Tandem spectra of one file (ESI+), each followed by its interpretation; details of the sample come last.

Scan(id=1, precursor=297.2432, chargeState="1+", mz_array=[79.0531,81.0704,93.0691,95.0840,97.0664,99.0796,107.0878,109.1014,121.1019,123.1172,135.1176,139.1131,145.1011,149.0985,153.1262,165.1295,181.1219,233.2277,251.2355,261.2213,279.2332,280.2372], intensity_array=[10,9,14,22,9,15,10,10,11,15,12,46,9,11,10,10,13,10,21,24,100,12], assignment=["","C6H9+","C7H9+","","","C6H11O+","","C8H13+","C9H13+","C9H15+","C10H15+","C9H15O+","C11H13+","","","","C11H17O2+","C17H29+ (CH2O2 + H2O lost)","","C18H29O+ (2 H2O lost)","C18H31O2+ (H2O lost)",""])
Assignment: C18H33O3+; most likely C18H32O3 as [M+H]+. No structure assigned. (p = 0.86). Elutes at 4.9 min.

Scan(id=2, precursor=311.2589, chargeState="1+", mz_array=[79.0551,81.0705,83.0858,93.0707,95.0861,96.0886,97.1011,107.0871,109.1020,110.1036,121.1011,123.1180,135.1174,137.1339,149.1335,151.1482,177.1680,233.2269,251.2366], intensity_array=[11,69,21,10,100,4,12,10,45,4,30,15,18,7,8,7,4,16,14], assignment=["C6H7+","C6H9+","C6H11+","C7H9+","C7H11+","","C7H13+","","C8H13+","","C9H13+","C9H15+","C10H15+","C10H17+","C11H17+","C11H19+","","C17H29+ (C2H6O3 lost)","C17H31O+ (C2H4O2 lost)"])
Assignment: Ion formula C19H35O3+; adduct and structure open. Likely class: Fatty Acyls. (p = 1.00). Elutes at 4.9 min.

Scan(id=3, precursor=439.3581, chargeState="1+", mz_array=[81.0720,95.0863,107.0852,109.1027,121.1024,133.1013,135.1169,157.1031,159.1189,160.0981,161.1332,177.1660,189.1669,227.1810,245.1903,267.2089,271.2073,273.2241,285.2209,421.3484,437.3513,439.3576], intensity_array=[10,20,14,14,13,11,14,10,13,10,13,17,12,13,21,10,15,18,10,42,9,100], assignment=["","C7H11+","C8H11+","","C9H13+","C10H13+","C10H15+","","","","C12H17+","","","C17H23+","C17H25O+","","C19H27O+","","C20H29O+","C30H45O+ (H2O lost)","",""])
Assignment: Ion formula C30H47O2+; adduct and structure open. (p = 0.99). Elutes at 4.9 min.

Scan(id=4, precursor=283.2635, chargeState="1+", mz_array=[81.0703,83.0857,85.1014,95.0858,97.0648,97.1012,107.0862,111.0801,111.1168,121.1012,125.0967,135.1171,139.1119,149.1325,153.1280,163.1482,167.1426,177.1634,181.1596,191.1801,247.2426,265.2529], intensity_array=[38,56,47,42,28,47,24,26,25,36,40,60,50,45,40,36,35,30,25,24,100,72], assignment=["C6H9+","C6H11+","C6H13+","C7H11+","C6H9O+","C7H13+","C8H11+","C7H11O+","C8H15+","C9H13+","C8H13O+","C10H15+","C9H15O+","C11H17+","C10H17O+","","C11H19O+","","C12H21O+","","C18H31+ (2 H2O lost)","C18H33O+ (H2O lost)"])
Assignment: Ion formula C18H35O2+; adduct and structure open. (p = 1.00). Elutes at 5.0 min.

Scan(id=5, precursor=319.2634, chargeState="1+", mz_array=[79.0542,81.0692,83.0887,87.0437,91.0558,93.0706,95.0497,95.0856,97.1004,107.0856,109.1013,113.0592,121.1025,131.0875,137.1354,143.0837,163.1518,183.1348,217.1941,219.2107,223.1723,319.2636], intensity_array=[12,20,8,34,10,16,21,22,8,11,13,100,9,8,9,11,9,8,8,11,17,20], assignment=["C6H7+","C6H9+","","C4H7O2+","","C7H9+","C6H7O+","C7H11+","C7H13+","C8H11+","C8H13+","C6H9O2+","C9H13+","","","","","","C16H25+","C16H27+","","precursor"])
Assignment: Ion formula C21H35O2+; adduct and structure open. (p = 1.00). Elutes at 5.0 min.

Scan(id=6, precursor=509.4053, chargeState="1+", mz_array=[85.1016,89.0600,90.0632,91.0775,99.1183,107.0717,113.1330,117.0938,127.1474,133.0863,177.1121,178.1187,183.2118,227.2367,239.1486,271.2628,283.1759,327.2057,507.2910,509.4044], intensity_array=[20,100,4,4,9,5,5,4,5,63,29,4,12,4,4,9,6,12,9,8], assignment=["C6H13+","","","","C7H15+","C4H11O3+","C8H17+","","C9H19+","","","","C13H27+","C15H31O+","C10H23O6+","C17H35O2+","C12H27O7+","","","precursor"])
Assignment: C27H57O8+; most likely C27H56O8 as [M+H]+. No structure assigned. (p = 0.97). Elutes at 5.0 min.
Ranked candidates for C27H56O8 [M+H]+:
  13% CCCCCCCCCCCCCOCCOCCOCCOCCOCCOCCOCCO
  9% CC(C)CCCCCCCCCCOCCOCCOCCOCCOCCOCCOCCO
  78% none of these

Scan(id=7, precursor=526.4316, chargeState="1+", mz_array=[85.1011,87.0469,89.0600,91.0760,99.1172,111.1179,113.1327,127.1466,133.0864,141.1651,177.1122,183.2083,221.1405,227.2387,271.2645,283.1720,315.2905,327.1998,328.2077,509.4058,510.4049,526.4346], intensity_array=[15,5,100,5,7,10,12,7,91,7,59,7,12,11,34,5,11,41,6,83,22,13], assignment=["C6H13+","","","C4H11O2+","C7H15+","C8H15+","C8H17+","","","C10H21+","","","","C15H31O+","C17H35O2+","","","C14H31O8+","","C27H57O8+ (NH3 lost)","C26H56NO8+ (CH4 lost)","precursor"])
Assignment: Ion formula C27H60NO8+; adduct and structure open. Likely class: Organooxygen compounds. (p = 0.92). Elutes at 5.0 min.

Scan(id=8, precursor=457.3682, chargeState="1+", mz_array=[95.0866,109.1008,119.0860,121.1025,133.1011,135.1174,145.1025,147.1188,159.1168,161.1333,173.1350,175.1472,189.1642,201.1655,203.1809,215.1801,229.1958,233.1931,421.3467,422.3534,439.3565,457.3678], intensity_array=[10,9,8,15,10,9,9,9,17,12,7,6,11,13,9,7,7,7,26,6,18,100], assignment=["C7H11+","C8H13+","C9H11+","C9H13+","C10H13+","C10H15+","C11H13+","","C12H15+","C12H17+","","","C14H21+","C15H21+","C15H23+","C16H23+","C17H25+","","C30H45O+ (2 H2O lost)","C30H46O+•","C30H47O2+ (H2O lost)","precursor"])
Assignment: Ion formula C30H49O3+; adduct and structure open. (p = 1.00). Elutes at 5.1 min.

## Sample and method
Organism: Homo sapiens
MS platform: maXis
Preparation in this study: Fecal extracts analysed by untargeted LC-MS/MS on a Bruker maXis qTOF mass spectrometer.
Run details: material: feces; plant types per week: fewer than 5; method: maXis qTOF LC-MS/MS
Study: Feature-Based Molecular Networking Workshop - American Gut subset with metadata for plant consumption
Repository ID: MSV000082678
